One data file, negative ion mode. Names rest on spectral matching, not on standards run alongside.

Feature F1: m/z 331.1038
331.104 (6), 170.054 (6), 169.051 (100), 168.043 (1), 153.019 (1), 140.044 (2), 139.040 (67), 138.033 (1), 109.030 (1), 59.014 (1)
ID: Composition C14H19O9-; not identified further. Estimated probability 1.00. CE 27.5.
Peak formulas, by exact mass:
139.040: C7H7O3-
169.051: C8H9O4-
331.104: C14H19O9- (precursor)

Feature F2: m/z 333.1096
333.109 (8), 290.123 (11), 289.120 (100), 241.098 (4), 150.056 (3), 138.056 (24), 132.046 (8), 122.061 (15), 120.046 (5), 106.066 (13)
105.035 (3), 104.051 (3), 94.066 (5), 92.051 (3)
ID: C16H17N2O6-; most likely C16H18N2O6 as [M-H]-. No structure assigned. Estimated probability 0.98. CE 27.5.
Peak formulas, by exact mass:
94.066: C6H8N-
106.066: C7H8N-
120.046: C7H6NO-
122.061: C7H8NO-
132.046: C8H6NO-
138.056: C7H8NO2-
289.120: C15H17N2O4-
333.109: C16H17N2O6- (precursor)

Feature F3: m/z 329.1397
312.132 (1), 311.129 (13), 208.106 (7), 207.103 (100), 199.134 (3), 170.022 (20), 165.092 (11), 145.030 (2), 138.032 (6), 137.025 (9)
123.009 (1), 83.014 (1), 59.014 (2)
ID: C19H21O5-; most likely C19H22O5 as [M-H]-. No structure assigned. Estimated probability 0.99. CE 27.5.
Peak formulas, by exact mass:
137.025: C7H5O3-
165.092: C10H13O2-
170.022: C7H6O5-•
207.103: C12H15O3-
311.129: C19H19O4-
Candidates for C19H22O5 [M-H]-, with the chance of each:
0.11 1,7-bis(3,4-dihydroxyphenyl)heptan-3-one, O=C(CCCCc1ccc(O)c(O)c1)CCc1ccc(O)c(O)c1
0.89 other

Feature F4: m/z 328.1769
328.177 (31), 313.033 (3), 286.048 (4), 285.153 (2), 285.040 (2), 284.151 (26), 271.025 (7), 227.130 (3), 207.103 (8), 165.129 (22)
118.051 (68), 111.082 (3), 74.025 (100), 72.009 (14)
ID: C16H26NO6-; most likely C16H27NO6 as [M-H]-. No structure assigned. Estimated probability 0.98. CE 27.5.
Peak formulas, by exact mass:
72.009: C2H2NO2-
74.025: C2H4NO2-
118.051: C4H8NO3-
165.129: C11H17O-
207.103: C12H15O3-
284.151: C14H22NO5-
328.177: C16H26NO6- (precursor)

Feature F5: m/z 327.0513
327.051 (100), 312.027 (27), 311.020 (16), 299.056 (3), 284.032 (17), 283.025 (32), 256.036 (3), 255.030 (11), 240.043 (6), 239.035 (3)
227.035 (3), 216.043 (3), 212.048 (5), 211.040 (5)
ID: C17H11O7-; most likely C17H12O7 as [M-H]-. No structure assigned. Estimated probability 1.00. CE 27.5.
Peak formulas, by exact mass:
211.040: C13H7O3-
212.048: C13H8O3-•
216.043: C12H8O4-•
227.035: C13H7O4-
240.043: C14H8O4-•
284.032: C15H8O6-•
299.056: C16H11O6-
327.051: C17H11O7- (precursor)

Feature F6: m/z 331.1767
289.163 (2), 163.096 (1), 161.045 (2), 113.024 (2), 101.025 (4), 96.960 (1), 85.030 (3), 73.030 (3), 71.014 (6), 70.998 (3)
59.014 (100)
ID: C16H27O7-; most likely C16H28O7 as [M-H]-. No structure assigned. Estimated probability 0.97. CE 27.5.
Peak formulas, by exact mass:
59.014: C2H3O2-
71.014: C3H3O2-

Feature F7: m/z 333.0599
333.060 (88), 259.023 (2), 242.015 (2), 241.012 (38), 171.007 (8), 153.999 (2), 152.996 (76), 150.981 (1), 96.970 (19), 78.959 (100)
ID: C9H18O11P-; most likely C9H19O11P as [M-H]-. No structure assigned. Class: Glycerophospholipids. Estimated probability 0.99. CE 27.5.
Peak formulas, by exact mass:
78.959: O3P-
96.970: H2O4P-
152.996: C3H6O5P-
171.007: C3H8O6P-
241.012: C6H10O8P-
333.060: C9H18O11P- (precursor)
Candidates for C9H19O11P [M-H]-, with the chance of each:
0.49 Glycerylphosphoinositol, O=P(O)(OCC(O)CO)OC1C(O)C(O)C(O)C(O)C1O
0.07 O=P(O)(OCC(O)CO)OC1OC(CO)C(O)C(O)C1O
0.03 O=P(O)(OC(CO)CO)OC1C(O)C(O)C(O)C(O)C1O (in silico)
0.41 other

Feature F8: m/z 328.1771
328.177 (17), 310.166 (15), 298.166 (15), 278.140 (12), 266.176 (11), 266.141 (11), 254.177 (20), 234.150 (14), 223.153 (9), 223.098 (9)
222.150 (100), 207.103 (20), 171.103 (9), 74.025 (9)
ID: Best ion formula, uncertain: C16H26NO6-. Estimated probability 0.89. CE 27.5.
Peak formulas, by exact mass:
74.025: C2H4NO2-
171.103: C9H15O3-
207.103: C12H15O3-
222.150: C13H20NO2-
223.098: C12H15O4-
234.150: C14H20NO2-
254.177: C14H24NO3-
266.141: C14H20NO4-
266.176: C15H24NO3-
278.140: C15H20NO4-
298.166: C15H24NO5-
310.166: C16H24NO5-
328.177: C16H26NO6- (precursor)

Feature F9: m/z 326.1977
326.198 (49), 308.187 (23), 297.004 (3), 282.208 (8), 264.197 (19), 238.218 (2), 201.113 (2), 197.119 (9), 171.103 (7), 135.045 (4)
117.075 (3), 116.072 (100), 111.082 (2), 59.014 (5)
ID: C17H28NO5-; most likely C17H29NO5 as [M-H]-. No structure assigned. Estimated probability 0.93. CE 27.5.
Peak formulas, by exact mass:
59.014: C2H3O2-
116.072: C5H10NO2-
135.045: C8H7O2-
171.103: C9H15O3-
197.119: C11H17O3-
264.197: C16H26NO2-
282.208: C16H28NO3-
308.187: C17H26NO4-
326.198: C17H28NO5- (precursor)

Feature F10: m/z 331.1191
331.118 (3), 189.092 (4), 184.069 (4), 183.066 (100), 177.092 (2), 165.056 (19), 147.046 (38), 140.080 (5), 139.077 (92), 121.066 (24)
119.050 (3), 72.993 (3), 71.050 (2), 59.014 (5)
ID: Composition C18H19O6-; not identified further. Estimated probability 1.00. CE 27.5.
Peak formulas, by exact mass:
59.014: C2H3O2-
121.066: C8H9O-
139.077: C8H11O2-
147.046: C9H7O2-
165.056: C9H9O3-
183.066: C9H11O4-
189.092: C12H13O2-
331.118: C18H19O6- (precursor)

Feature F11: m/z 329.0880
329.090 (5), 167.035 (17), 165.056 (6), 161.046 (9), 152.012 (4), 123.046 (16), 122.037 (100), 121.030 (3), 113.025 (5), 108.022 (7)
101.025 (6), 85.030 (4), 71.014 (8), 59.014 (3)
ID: C14H17O9-; most likely C14H18O9 as [M-H]-. No structure assigned. Estimated probability 1.00. CE 27.5.
Peak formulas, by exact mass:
71.014: C3H3O2-
101.025: C4H5O3-
113.025: C5H5O3-
122.037: C7H6O2-•
123.046: C7H7O2-
161.046: C6H9O5-
165.056: C9H9O3-
167.035: C8H7O4-
329.090: C14H17O9- (precursor)

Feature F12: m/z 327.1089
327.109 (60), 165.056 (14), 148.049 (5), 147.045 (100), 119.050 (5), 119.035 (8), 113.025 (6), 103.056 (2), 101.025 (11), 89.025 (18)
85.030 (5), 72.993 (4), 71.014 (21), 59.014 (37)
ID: C15H19O8-; most likely C15H20O8 as [M-H]-. No structure assigned. Estimated probability 1.00. CE 27.5.
Peak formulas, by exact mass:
59.014: C2H3O2-
71.014: C3H3O2-
85.030: C4H5O2-
89.025: C3H5O3-
101.025: C4H5O3-
113.025: C5H5O3-
119.035: C4H7O4-
119.050: C8H7O-
147.045: C9H7O2-
165.056: C9H9O3-
327.109: C15H19O8- (precursor)
Candidates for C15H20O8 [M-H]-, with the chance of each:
0.22 O=C(O)C(Cc1ccccc1)OC1OC(CO)C(O)C(O)C1O (in silico)
0.78 other

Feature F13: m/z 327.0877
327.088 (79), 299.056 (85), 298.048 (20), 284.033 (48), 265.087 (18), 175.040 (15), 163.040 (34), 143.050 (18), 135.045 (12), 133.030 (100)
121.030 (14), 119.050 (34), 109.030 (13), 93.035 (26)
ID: Composition C18H15O6-; not identified further. Estimated probability 1.00. CE 27.5.
Peak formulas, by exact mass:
93.035: C6H5O-
109.030: C6H5O2-
119.050: C8H7O-
121.030: C7H5O2-
133.030: C8H5O2-
135.045: C8H7O2-
143.050: C10H7O-
163.040: C9H7O3-
175.040: C10H7O3-
265.087: C17H13O3-
284.033: C15H8O6-•
298.048: C16H10O6-•
299.056: C16H11O6-
327.088: C18H15O6- (precursor)

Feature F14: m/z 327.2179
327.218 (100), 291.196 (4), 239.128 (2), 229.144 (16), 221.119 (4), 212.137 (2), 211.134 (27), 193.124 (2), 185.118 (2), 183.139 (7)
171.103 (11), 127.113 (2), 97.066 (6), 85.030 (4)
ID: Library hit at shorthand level: FA 18:2;O3 | C18H32O5 | [M-H]-. Only the carbons, unsaturation and extra oxygens of the chain are known. CE 27.5.
Peak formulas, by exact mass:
85.030: C4H5O2-
97.066: C6H9O-
127.113: C8H15O-
171.103: C9H15O3-
183.139: C11H19O2-
185.118: C10H17O3-
193.124: C12H17O2-
211.134: C12H19O3-
229.144: C12H21O4-
239.128: C13H19O4-
327.218: C18H31O5- (precursor)

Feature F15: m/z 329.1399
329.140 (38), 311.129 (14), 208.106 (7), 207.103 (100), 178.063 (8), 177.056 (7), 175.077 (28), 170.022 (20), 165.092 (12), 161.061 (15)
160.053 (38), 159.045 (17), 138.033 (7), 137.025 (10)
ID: C19H21O5-; most likely C19H22O5 as [M-H]-. No structure assigned. Estimated probability 0.99. CE 27.5.
Peak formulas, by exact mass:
137.025: C7H5O3-
159.045: C10H7O2-
160.053: C10H8O2-•
161.061: C10H9O2-
165.092: C10H13O2-
170.022: C7H6O5-•
175.077: C11H11O2-
177.056: C10H9O3-
207.103: C12H15O3-
311.129: C19H19O4-
329.140: C19H21O5- (precursor)

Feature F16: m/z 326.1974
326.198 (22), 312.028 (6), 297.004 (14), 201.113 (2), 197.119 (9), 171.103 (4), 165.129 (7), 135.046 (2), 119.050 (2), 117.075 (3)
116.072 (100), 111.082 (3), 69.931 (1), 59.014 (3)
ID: C17H28NO5-; most likely C17H29NO5 as [M-H]-. No structure assigned. Estimated probability 0.97. CE 27.5.
Peak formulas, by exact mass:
116.072: C5H10NO2-
165.129: C11H17O-
197.119: C11H17O3-
326.198: C17H28NO5- (precursor)

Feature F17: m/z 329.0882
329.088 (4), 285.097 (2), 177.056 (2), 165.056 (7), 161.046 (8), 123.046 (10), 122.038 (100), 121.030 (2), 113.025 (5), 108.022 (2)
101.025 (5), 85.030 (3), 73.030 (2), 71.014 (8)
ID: C14H17O9-; most likely C14H18O9 as [M-H]-. No structure assigned. Class: Organooxygen compounds. Estimated probability 1.00. CE 27.5.
Peak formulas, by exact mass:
71.014: C3H3O2-
101.025: C4H5O3-
113.025: C5H5O3-
122.038: C7H6O2-•
161.046: C6H9O5-
165.056: C9H9O3-
329.088: C14H17O9- (precursor)

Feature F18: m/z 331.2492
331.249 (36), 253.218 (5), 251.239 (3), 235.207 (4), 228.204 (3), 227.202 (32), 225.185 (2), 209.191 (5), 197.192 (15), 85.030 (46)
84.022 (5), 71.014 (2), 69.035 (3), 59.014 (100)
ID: C18H35O5-; most likely C18H36O5 as [M-H]-. No structure assigned. Estimated probability 0.97. CE 27.5.
Peak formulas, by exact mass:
59.014: C2H3O2-
85.030: C4H5O2-
197.192: C13H25O-
209.191: C14H25O-
227.202: C14H27O2-
253.218: C16H29O2-
331.249: C18H35O5- (precursor)

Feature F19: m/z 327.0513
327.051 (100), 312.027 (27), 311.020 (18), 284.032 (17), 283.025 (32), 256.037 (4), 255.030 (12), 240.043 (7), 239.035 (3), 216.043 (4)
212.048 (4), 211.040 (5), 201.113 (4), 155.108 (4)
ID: C17H11O7-; most likely C17H12O7 as [M-H]-. No structure assigned. Estimated probability 0.99. CE 27.5.
Peak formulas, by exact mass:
211.040: C13H7O3-
212.048: C13H8O3-•
216.043: C12H8O4-•
240.043: C14H8O4-•
284.032: C15H8O6-•
327.051: C17H11O7- (precursor)

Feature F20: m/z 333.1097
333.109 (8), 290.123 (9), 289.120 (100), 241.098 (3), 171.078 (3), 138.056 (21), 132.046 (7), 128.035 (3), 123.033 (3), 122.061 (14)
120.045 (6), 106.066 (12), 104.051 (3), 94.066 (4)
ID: C16H17N2O6-; most likely C16H18N2O6 as [M-H]-. No structure assigned. Estimated probability 0.98. CE 27.5.
Peak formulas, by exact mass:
94.066: C6H8N-
106.066: C7H8N-
120.045: C7H6NO-
122.061: C7H8NO-
132.046: C8H6NO-
138.056: C7H8NO2-
289.120: C15H17N2O4-
333.109: C16H17N2O6- (precursor)

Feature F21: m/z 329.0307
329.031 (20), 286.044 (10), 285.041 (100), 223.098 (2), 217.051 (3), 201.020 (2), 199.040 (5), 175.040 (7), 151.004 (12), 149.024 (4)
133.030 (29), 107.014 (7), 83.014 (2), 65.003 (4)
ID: C16H9O8-; most likely C16H10O8 as [M-H]-. No structure assigned. Estimated probability 1.00. CE 27.5.
Peak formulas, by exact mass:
133.030: C8H5O2-
199.040: C12H7O3-
285.041: C15H9O6-
329.031: C16H9O8- (precursor)

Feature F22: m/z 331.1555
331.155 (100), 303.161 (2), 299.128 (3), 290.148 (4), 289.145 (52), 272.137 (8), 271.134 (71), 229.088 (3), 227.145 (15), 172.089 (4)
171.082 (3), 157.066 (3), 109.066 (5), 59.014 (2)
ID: Composition C19H23O5-; not identified further. Estimated probability 1.00. CE 27.5.
Peak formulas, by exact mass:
109.066: C7H9O-
171.082: C12H11O-
227.145: C16H19O-
271.134: C17H19O3-
289.145: C17H21O4-
331.155: C19H23O5- (precursor)

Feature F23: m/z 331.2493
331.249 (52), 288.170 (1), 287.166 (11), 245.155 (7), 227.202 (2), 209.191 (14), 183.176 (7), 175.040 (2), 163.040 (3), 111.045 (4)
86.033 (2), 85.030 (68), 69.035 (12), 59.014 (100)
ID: C18H35O5-; most likely C18H36O5 as [M-H]-. No structure assigned. Estimated probability 0.97. CE 27.5.
Peak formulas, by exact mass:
59.014: C2H3O2-
69.035: C4H5O-
85.030: C4H5O2-
111.045: C6H7O2-
183.176: C12H23O-
209.191: C14H25O-
331.249: C18H35O5- (precursor)

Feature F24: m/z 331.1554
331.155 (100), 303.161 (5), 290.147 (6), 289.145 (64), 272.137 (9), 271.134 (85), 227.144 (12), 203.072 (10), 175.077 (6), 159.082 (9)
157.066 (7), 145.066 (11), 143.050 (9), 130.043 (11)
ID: Composition C19H23O5-; not identified further. Estimated probability 1.00. CE 27.5.
Peak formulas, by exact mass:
130.043: C9H6O-•
143.050: C10H7O-
145.066: C10H9O-
157.066: C11H9O-
159.082: C11H11O-
175.077: C11H11O2-
203.072: C12H11O3-
227.144: C16H19O-
271.134: C17H19O3-
289.145: C17H21O4-
303.161: C18H23O4-
331.155: C19H23O5- (precursor)

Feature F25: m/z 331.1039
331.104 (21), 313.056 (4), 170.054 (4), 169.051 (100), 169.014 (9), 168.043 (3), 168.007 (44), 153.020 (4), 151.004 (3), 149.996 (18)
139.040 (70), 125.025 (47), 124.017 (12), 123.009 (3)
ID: C14H19O9-; most likely C14H20O9 as [M-H]-. No structure assigned. Estimated probability 0.99. CE 27.5.
Peak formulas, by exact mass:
124.017: C6H4O3-•
125.025: C6H5O3-
139.040: C7H7O3-
168.007: C7H4O5-•
169.014: C7H5O5-
169.051: C8H9O4-
331.104: C14H19O9- (precursor)
Candidates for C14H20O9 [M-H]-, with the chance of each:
0.09 OCCc1cc(O)c(OC2OC(CO)C(O)C(O)C2O)c(O)c1 (in silico)
0.04 OCCc1cc(O)c(O)c(OC2OC(CO)C(O)C(O)C2O)c1 (in silico)
0.87 other

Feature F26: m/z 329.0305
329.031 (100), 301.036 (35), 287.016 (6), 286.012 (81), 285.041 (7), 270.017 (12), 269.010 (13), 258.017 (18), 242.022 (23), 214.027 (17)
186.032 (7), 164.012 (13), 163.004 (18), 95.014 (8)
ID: Composition C16H9O8-; not identified further. Estimated probability 1.00. CE 27.5.
Peak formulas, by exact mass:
95.014: C5H3O2-
285.041: C15H9O6-
301.036: C15H9O7-
329.031: C16H9O8- (precursor)

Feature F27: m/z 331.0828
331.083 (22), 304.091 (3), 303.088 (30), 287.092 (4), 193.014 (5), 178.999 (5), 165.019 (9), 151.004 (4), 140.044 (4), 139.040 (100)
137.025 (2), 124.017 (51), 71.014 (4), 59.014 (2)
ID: Composition C17H15O7-; not identified further. Estimated probability 1.00. CE 27.5.
Peak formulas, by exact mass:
124.017: C6H4O3-•
139.040: C7H7O3-
165.019: C8H5O4-
193.014: C9H5O5-
303.088: C16H15O6-
331.083: C17H15O7- (precursor)

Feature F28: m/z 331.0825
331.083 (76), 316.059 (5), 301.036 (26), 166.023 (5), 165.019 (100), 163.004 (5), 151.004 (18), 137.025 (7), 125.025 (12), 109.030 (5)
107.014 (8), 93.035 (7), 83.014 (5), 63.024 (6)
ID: Composition C17H15O7-; not identified further. Estimated probability 1.00. CE 27.5.
Peak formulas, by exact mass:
63.024: C5H3-
83.014: C4H3O2-
93.035: C6H5O-
109.030: C6H5O2-
125.025: C6H5O3-
137.025: C7H5O3-
165.019: C8H5O4-
301.036: C15H9O7-
331.083: C17H15O7- (precursor)

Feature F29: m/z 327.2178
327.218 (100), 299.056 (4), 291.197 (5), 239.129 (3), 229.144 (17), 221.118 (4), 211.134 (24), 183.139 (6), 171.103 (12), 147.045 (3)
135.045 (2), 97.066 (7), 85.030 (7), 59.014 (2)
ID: Level 3: C18H32O5 | [M-H]- | FA 18:2;O3 or isomer. The places of the oxygens and of any double bond are not determined. CE 27.5.
Peak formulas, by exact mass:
85.030: C4H5O2-
97.066: C6H9O-
171.103: C9H15O3-
183.139: C11H19O2-
211.134: C12H19O3-
229.144: C12H21O4-
239.129: C13H19O4-
291.197: C18H27O3-
327.218: C18H31O5- (precursor)

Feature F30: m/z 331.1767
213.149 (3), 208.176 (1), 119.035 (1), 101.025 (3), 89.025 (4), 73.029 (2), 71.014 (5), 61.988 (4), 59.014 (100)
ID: C16H27O7-; most likely C16H28O7 as [M-H]-. No structure assigned. Estimated probability 0.96. CE 27.5.
Peak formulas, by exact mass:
59.014: C2H3O2-
71.014: C3H3O2-
89.025: C3H5O3-

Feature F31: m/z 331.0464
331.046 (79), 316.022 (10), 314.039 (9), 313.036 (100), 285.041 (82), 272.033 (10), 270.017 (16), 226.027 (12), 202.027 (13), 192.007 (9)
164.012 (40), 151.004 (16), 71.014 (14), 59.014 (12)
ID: Composition C16H11O8-; not identified further. Estimated probability 1.00. CE 27.5.
Peak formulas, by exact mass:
59.014: C2H3O2-
71.014: C3H3O2-
202.027: C11H6O4-•
272.033: C14H8O6-•
285.041: C15H9O6-
313.036: C16H9O7-
331.046: C16H11O8- (precursor)

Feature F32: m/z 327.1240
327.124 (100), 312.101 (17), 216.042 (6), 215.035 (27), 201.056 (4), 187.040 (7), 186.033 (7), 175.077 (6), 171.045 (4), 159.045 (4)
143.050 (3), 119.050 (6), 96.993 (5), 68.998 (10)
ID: C19H19O5-; most likely C19H20O5 as [M-H]-. No structure assigned. Estimated probability 0.98. CE 27.5.
Peak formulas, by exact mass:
68.998: C3HO2-
96.993: C4HO3-
119.050: C8H7O-
143.050: C10H7O-
159.045: C10H7O2-
171.045: C11H7O2-
175.077: C11H11O2-
186.033: C11H6O3-•
187.040: C11H7O3-
201.056: C12H9O3-
215.035: C12H7O4-
312.101: C18H16O5-•
327.124: C19H19O5- (precursor)

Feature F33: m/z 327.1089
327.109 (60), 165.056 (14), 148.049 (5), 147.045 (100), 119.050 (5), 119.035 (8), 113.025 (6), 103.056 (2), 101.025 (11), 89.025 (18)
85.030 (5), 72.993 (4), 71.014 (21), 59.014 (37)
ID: C15H19O8-; most likely C15H20O8 as [M-H]-. No structure assigned. Estimated probability 1.00. CE 27.5.
Peak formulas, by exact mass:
59.014: C2H3O2-
71.014: C3H3O2-
85.030: C4H5O2-
89.025: C3H5O3-
101.025: C4H5O3-
113.025: C5H5O3-
119.035: C4H7O4-
119.050: C8H7O-
147.045: C9H7O2-
165.056: C9H9O3-
327.109: C15H19O8- (precursor)
Candidates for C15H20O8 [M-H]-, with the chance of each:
0.22 O=C(O)C(Cc1ccccc1)OC1OC(CO)C(O)C(O)C1O (in silico)
0.78 other

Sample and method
Species named by the depositors: Rhynchosia volubilis
Acquired on: Q Exactive
Data set: Reference metabolome of Rhynchosia volubilis, several tissues, redundant spectra removed
